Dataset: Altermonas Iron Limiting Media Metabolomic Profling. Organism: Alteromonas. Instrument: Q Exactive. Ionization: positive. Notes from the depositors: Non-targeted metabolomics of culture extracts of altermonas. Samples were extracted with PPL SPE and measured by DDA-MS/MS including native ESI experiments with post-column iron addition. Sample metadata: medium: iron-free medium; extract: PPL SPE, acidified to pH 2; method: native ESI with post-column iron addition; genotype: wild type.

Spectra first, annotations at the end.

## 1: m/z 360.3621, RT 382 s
{86.0970, 0.01}|{91.0548, 0.33} (C7H7+)|{105.0342, 0.02}|{105.0704, 0.01}|{118.0869, 0.01}|{135.1172, 0.01}
{137.0234, 0.02}|{163.0752, 0.02}|{177.0882, 0.01}|{194.0813, 0.03}|{268.3001, 0.23} (C18H38N+)|{279.2318, 0.01}
{360.3626, 1.00} (precursor)
## 2: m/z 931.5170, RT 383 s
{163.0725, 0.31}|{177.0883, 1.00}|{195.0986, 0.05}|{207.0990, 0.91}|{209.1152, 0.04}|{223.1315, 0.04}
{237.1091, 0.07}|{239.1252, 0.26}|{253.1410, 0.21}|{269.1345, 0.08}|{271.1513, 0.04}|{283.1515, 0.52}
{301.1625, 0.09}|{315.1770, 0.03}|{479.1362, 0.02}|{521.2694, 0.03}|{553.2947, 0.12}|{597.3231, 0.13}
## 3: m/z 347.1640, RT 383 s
{77.1115, 0.04}|{91.0550, 0.03}|{95.0498, 0.08} (C6H7O+)|{105.0339, 1.00} (C7H5O+)|{105.0703, 0.49} (C8H9+)|{117.0703, 0.05} (C9H9+)
{123.0449, 0.05} (C7H7O2+)|{127.9575, 0.03}|{155.0860, 0.08} (C12H11+)|{163.0728, 0.07}|{183.0844, 0.03}|{209.0966, 0.12} (C15H13O+)
{225.0915, 0.09} (C15H13O2+)|{227.1066, 0.04} (C15H15O2+)|{245.0983, 0.08}|{267.1968, 0.05}|{308.3853, 0.04}|{329.1533, 0.29} (C23H21O2+)
{347.1635, 0.43} (precursor)
## 4: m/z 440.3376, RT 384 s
{81.0708, 0.02}|{105.0703, 0.02}|{107.0861, 0.03}|{115.0758, 0.04} (C6H11O2+)|{127.0867, 0.05}|{131.0857, 0.02}
{133.1016, 0.02}|{145.1013, 0.05}|{147.1172, 0.03}|{155.0823, 0.04}|{159.1168, 0.07} (C12H15+)|{185.1325, 0.03}
{199.1482, 0.07} (C15H19+)|{209.1326, 0.07} (C16H17+)|{213.1635, 0.07} (C16H21+)|{227.1433, 0.06}|{227.1798, 0.04}|{237.1655, 0.02}
{241.1950, 0.04} (C18H25+)|{259.1685, 0.02}|{319.2423, 0.09}|{337.2516, 0.13} (C24H33O+)|{369.2789, 1.00} (C25H37O2+)|{387.2420, 0.02}
{387.2896, 0.37} (C25H39O3+)
## 5: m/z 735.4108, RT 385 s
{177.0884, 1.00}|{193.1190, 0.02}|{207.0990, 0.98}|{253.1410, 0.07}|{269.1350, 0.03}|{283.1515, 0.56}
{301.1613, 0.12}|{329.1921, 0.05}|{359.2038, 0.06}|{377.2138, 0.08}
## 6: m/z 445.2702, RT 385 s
{86.0969, 0.16} (C5H12N+)|{105.0339, 0.10} (C7H5O+)|{117.0700, 0.10} (C9H9+)|{129.0703, 0.07} (C10H9+)|{143.0858, 0.05} (C11H11+)|{145.0648, 0.25} (C10H9O+)
{145.1010, 0.07} (C11H13+)|{159.0442, 0.06} (C10H7O2+)|{169.0322, 0.05}|{169.1014, 0.08} (C13H13+)|{171.1169, 0.05} (C13H15+)|{173.0599, 1.00} (C11H9O2+)
{173.0956, 0.17} (C12H13O+)|{177.0884, 0.09}|{187.1120, 0.12} (C13H15O+)|{201.0910, 0.07} (C13H13O2+)|{207.1002, 0.03}|{214.1215, 0.03}
{215.1068, 0.51} (C14H15O2+)|{216.1384, 0.11} (C14H18NO+)|{226.1234, 0.07} (C15H16NO+)|{228.1388, 0.06} (C15H18NO+)|{244.1320, 0.04}|{268.1700, 0.24} (C18H22NO+)
{270.1855, 0.11} (C18H24NO+)|{272.1281, 0.20} (C16H18NO3+)|{282.1843, 0.19} (C19H24NO+)|{286.0931, 0.07}|{286.1804, 0.63} (C18H24NO2+)|{300.1963, 0.28} (C19H26NO2+)
{314.1747, 0.09} (C19H24NO3+)|{328.1904, 0.13} (C20H26NO3+)|{371.1963, 0.08} (C21H27N2O4+)|{399.2661, 0.10} (C24H35N2O3+)|{427.2593, 0.09} (C25H35N2O4+)|{445.2673, 0.14} (precursor)
## 7: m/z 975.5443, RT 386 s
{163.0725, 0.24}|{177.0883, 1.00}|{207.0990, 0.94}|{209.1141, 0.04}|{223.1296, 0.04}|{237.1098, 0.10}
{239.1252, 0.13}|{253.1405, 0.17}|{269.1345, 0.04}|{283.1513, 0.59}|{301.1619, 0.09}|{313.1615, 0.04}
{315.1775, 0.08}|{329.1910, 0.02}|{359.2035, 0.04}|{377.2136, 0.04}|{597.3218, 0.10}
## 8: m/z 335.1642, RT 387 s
{91.0547, 0.24} (C7H7+)|{95.0495, 0.05} (C6H7O+)|{105.0339, 1.00} (C7H5O+)|{105.0702, 0.90} (C8H9+)|{117.0702, 0.53} (C9H9+)|{123.0798, 0.02}
{129.0701, 0.05} (C10H9+)|{131.0857, 0.05} (C10H11+)|{133.0653, 0.04}|{143.0857, 0.10} (C11H11+)|{152.1066, 0.03}|{155.0740, 0.02}
{155.0857, 0.09} (C12H11+)|{157.0662, 0.02}|{167.0856, 0.08} (C13H11+)|{169.1010, 0.11} (C13H13+)|{171.0810, 0.02}|{176.0820, 0.03}
{178.0860, 0.05}|{183.1172, 0.03}|{185.0960, 0.03}|{193.1010, 0.09} (C15H13+)|{195.0806, 0.21} (C14H11O+)|{195.1168, 0.04}
{197.0970, 0.05} (C14H13O+)|{207.8983, 0.02}|{211.1122, 0.04} (C15H15O+)|{213.0917, 0.14} (C14H13O2+)|{221.0963, 0.04}|{234.1495, 0.11}
{239.1068, 0.09} (C16H15O2+)|{257.1173, 0.04}|{271.1477, 0.03}|{290.2123, 0.17}|{317.1539, 0.10} (C22H21O2+)|{335.1646, 0.63} (precursor)
## 9: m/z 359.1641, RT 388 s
{91.0547, 0.14} (C7H7+)|{103.0547, 0.03}|{105.0339, 0.09} (C7H5O+)|{105.0702, 0.82} (C8H9+)|{117.0702, 0.02}|{121.0650, 0.09} (C8H9O+)
{167.0856, 0.03}|{177.0882, 0.04}|{191.0854, 0.04} (C15H11+)|{193.1013, 0.06} (C15H13+)|{202.0778, 0.02}|{203.0853, 0.03}
{204.0933, 0.06}|{207.0985, 0.02}|{217.1012, 0.42} (C17H13+)|{218.0727, 0.07}|{219.0813, 0.09} (C16H11O+)|{219.1166, 0.17} (C17H15+)
{221.0960, 0.03}|{231.0802, 0.03}|{232.0880, 0.09}|{237.0904, 0.04}|{245.0959, 0.47} (C18H13O+)|{255.1166, 0.11} (C20H15+)
{263.1068, 0.03}|{266.1093, 0.03}|{280.1246, 0.07}|{281.1320, 0.18} (C22H17+)|{295.1479, 0.74} (C23H19+)|{305.1320, 0.19} (C24H17+)
{308.1188, 0.03}|{323.1429, 1.00} (C24H19O+)|{341.1537, 0.12} (C24H21O2+)
## 10: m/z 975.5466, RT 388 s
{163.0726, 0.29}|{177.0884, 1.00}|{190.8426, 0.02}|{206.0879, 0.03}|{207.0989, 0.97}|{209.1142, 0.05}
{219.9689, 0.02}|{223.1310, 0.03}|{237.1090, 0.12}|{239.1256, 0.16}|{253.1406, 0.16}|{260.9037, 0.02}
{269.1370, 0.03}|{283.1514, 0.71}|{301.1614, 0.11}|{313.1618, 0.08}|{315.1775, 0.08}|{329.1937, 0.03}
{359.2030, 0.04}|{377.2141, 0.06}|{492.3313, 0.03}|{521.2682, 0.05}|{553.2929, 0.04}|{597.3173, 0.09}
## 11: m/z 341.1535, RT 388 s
{77.1122, 0.03}|{79.0551, 0.03}|{91.0549, 0.17} (C7H7+)|{105.0338, 0.20} (C7H5O+)|{105.0703, 0.94} (C8H9+)|{121.0650, 0.09} (C8H9O+)
{135.1163, 0.03}|{167.0867, 0.04}|{191.0855, 0.06} (C15H11+)|{193.1010, 0.06} (C15H13+)|{203.0863, 0.05} (C16H11+)|{204.0935, 0.09}
{217.1009, 0.33} (C17H13+)|{218.0729, 0.08}|{219.0818, 0.16}|{219.1164, 0.17} (C17H15+)|{221.0959, 0.11} (C16H13O+)|{232.0887, 0.14} (C17H12O+•)
{245.0960, 0.59} (C18H13O+)|{255.1167, 0.09} (C20H15+)|{279.2312, 0.05}|{280.1250, 0.09}|{281.1322, 0.10} (C22H17+)|{295.1482, 0.39} (C23H19+)
{296.2581, 0.06}|{305.1318, 0.18} (C24H17+)|{323.1045, 0.05}|{323.1430, 1.00} (C24H19O+)|{341.1538, 0.05} (precursor)
## 12: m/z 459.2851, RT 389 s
{77.1124, 0.04}|{86.0970, 0.23} (C5H12N+)|{91.0547, 0.03}|{103.0548, 0.03}|{105.0337, 0.07} (C7H5O+)|{115.0757, 0.04}
{117.0703, 0.07} (C9H9+)|{129.0704, 0.03}|{143.0857, 0.03}|{145.0650, 0.25} (C10H9O+)|{159.0441, 0.03}|{159.1163, 0.03}
{169.1008, 0.06} (C13H13+)|{171.1171, 0.06} (C13H15+)|{173.0597, 1.00} (C11H9O2+)|{177.0885, 0.04}|{187.1116, 0.07} (C13H15O+)|{188.0708, 0.03}
{197.0950, 0.03}|{208.9261, 0.02}|{215.1068, 0.55} (C14H15O2+)|{216.1379, 0.14} (C14H18NO+)|{228.1391, 0.16} (C15H18NO+)|{244.1324, 0.04}
{256.1328, 0.03}|{266.0018, 0.02}|{272.1283, 0.12} (C16H18NO3+)|{282.1850, 0.48} (C19H24NO+)|{284.1999, 0.05} (C19H26NO+)|{300.1960, 0.74} (C19H26NO2+)
{300.2282, 0.03}|{328.1913, 0.12} (C20H26NO3+)|{385.2132, 0.11} (C22H29N2O4+)|{413.2807, 0.11} (C25H37N2O3+)|{441.2732, 0.03}|{459.2842, 0.13} (precursor)
## 13: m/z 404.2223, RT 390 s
{91.0547, 0.09} (C7H7+)|{105.0339, 0.06} (C7H5O+)|{105.0703, 0.51} (C8H9+)|{115.0546, 0.02}|{121.0651, 0.04} (C8H9O+)|{191.0856, 0.08} (C15H11+)
{193.1013, 0.13} (C15H13+)|{204.0932, 0.02}|{217.1012, 0.16} (C17H13+)|{218.0728, 0.03}|{219.0811, 0.09} (C16H11O+)|{219.1164, 0.10} (C17H15+)
{221.0959, 0.03}|{232.0886, 0.04}|{237.0911, 0.13} (C16H13O2+)|{245.0961, 0.37} (C18H13O+)|{255.1171, 0.07} (C20H15+)|{263.1071, 0.02}
{280.1250, 0.02}|{281.1326, 0.08}|{295.1481, 0.38} (C23H19+)|{305.1324, 0.14} (C24H17+)|{323.1431, 1.00} (C24H19O+)|{341.1536, 0.39} (C24H21O2+)
{359.1641, 0.02}
## 14: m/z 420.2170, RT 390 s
{105.0338, 0.47} (C7H5O+)|{105.0706, 0.11} (C8H9+)|{113.0511, 0.04}|{159.0808, 0.04} (C11H11O+)|{193.0650, 0.21} (C14H9O+)|{207.0808, 0.14} (C15H11O+)
{217.0294, 0.05}|{234.1576, 0.04}|{235.0754, 0.22} (C16H11O2+)|{253.0861, 1.00} (C16H13O3+)|{253.1229, 0.09} (C17H17O2+)|{266.1341, 0.05}
{321.9941, 0.05}
## 15: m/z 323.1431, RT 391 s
{91.0548, 0.24} (C7H7+)|{105.0341, 0.06} (C7H5O+)|{105.0704, 0.15} (C8H9+)|{191.0858, 0.06} (C15H11+)|{202.0782, 0.03}|{217.1009, 0.12} (C17H13+)
{218.0722, 0.03}|{219.0811, 0.05} (C16H11O+)|{231.0803, 0.10} (C17H11O+)|{232.0888, 0.16} (C17H12O+•)|{245.0961, 1.00} (C18H13O+)|{290.1089, 0.03}
{305.1320, 0.24} (C24H17+)|{308.1189, 0.05}|{323.1430, 0.77} (precursor)
## 16: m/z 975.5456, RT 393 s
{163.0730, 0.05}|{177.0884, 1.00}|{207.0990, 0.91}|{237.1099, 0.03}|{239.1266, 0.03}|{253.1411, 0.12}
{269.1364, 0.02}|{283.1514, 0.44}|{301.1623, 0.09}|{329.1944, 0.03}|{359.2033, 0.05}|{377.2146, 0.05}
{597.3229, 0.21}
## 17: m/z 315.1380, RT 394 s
{91.0548, 0.07} (C7H7+)|{103.0545, 0.04} (C8H7+)|{105.0339, 0.29} (C7H5O+)|{105.0705, 0.06} (C8H9+)|{121.0652, 0.08} (C8H9O+)|{177.0883, 0.03}
{191.0855, 0.03}|{195.0805, 0.19} (C14H11O+)|{209.0601, 0.07} (C14H9O2+)|{209.0960, 0.04}|{210.0681, 0.09}|{219.0804, 0.10} (C16H11O+)
{254.1085, 0.03}|{269.1002, 0.02}|{269.1315, 0.03}|{279.1160, 0.03}|{297.1273, 1.00} (C22H17O+)|{315.1375, 0.27} (precursor)
## 18: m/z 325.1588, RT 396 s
{79.0548, 0.07} (C6H7+)|{91.0547, 0.14} (C7H7+)|{105.0339, 0.12} (C7H5O+)|{105.0703, 0.41} (C8H9+)|{107.0495, 0.11} (C7H7O+)|{129.0702, 0.02}
{167.0858, 0.05} (C13H11+)|{178.0777, 0.05}|{179.0857, 0.07} (C14H11+)|{204.0932, 0.04}|{207.0804, 1.00} (C15H11O+)|{219.1168, 0.14} (C17H15+)
{221.0964, 0.03}|{229.1010, 0.14} (C18H13+)|{292.1242, 0.06}|{295.1486, 0.02}|{307.1477, 0.14} (C24H19+)|{325.1577, 0.02} (precursor)

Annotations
1 (360.3621): [M]+ of C25H46N: Cetalkonium, CCCCCCCCCCCCCCCC[N+](C)(C)Cc1ccccc1, or an isomer much like it. Class: Benzene and substituted derivatives.
Possible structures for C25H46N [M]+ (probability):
  Cetalkonium, CCCCCCCCCCCCCCCC[N+](C)(C)Cc1ccccc1, p=0.92
  something else, p=0.08
2 (931.5170): No annotation.
3 (347.1640): Ion formula C23H23O3+; adduct and structure open. Confidence 0.99.
4 (440.3376): Level 3: C25H42O5 | [M+NH4]+ | Cholic Acid, Methyl Ester or isomer | COC(=O)CCC(C)C1CCC2C3C(O)CC4CC(O)CCC4(C)C3CC(O)C12C. Compound class: Lipids and lipid-like molecules / Steroids and steroid derivatives.
5 (735.4108): Unassigned.
6 (445.2702): Ion formula C25H37N2O5+; adduct and structure open. Confidence 0.92.
7 (975.5443): Unknown.
8 (335.1642): Ion formula C22H23O3+; adduct and structure open. Confidence 1.00.
9 (359.1641): C24H23O3+; most likely C24H22O3 as [M+H]+. No structure assigned. Confidence 0.96.
10 (975.5466): No confident match or formula.
11 (341.1535): Ion formula C24H21O2+; adduct and structure open.
12 (459.2851): Ion formula C26H39N2O5+; adduct and structure open. Class: Carboxylic acids and derivatives.
13 (404.2223): C26H30NO3+; most likely C26H26O3 as [M+NH4]+. No structure assigned.
14 (420.2170): Tentative composition C26H30NO4+. Confidence 0.58.
15 (323.1431): Ion formula C24H19O+; adduct and structure open. Confidence 0.98.
16 (975.5456): No confident match or formula.
17 (315.1380): C22H19O2+; most likely C22H18O2 as [M+H]+. No structure assigned. Confidence 0.75.
18 (325.1588): Ion formula C24H21O+; adduct and structure open. Confidence 0.96.
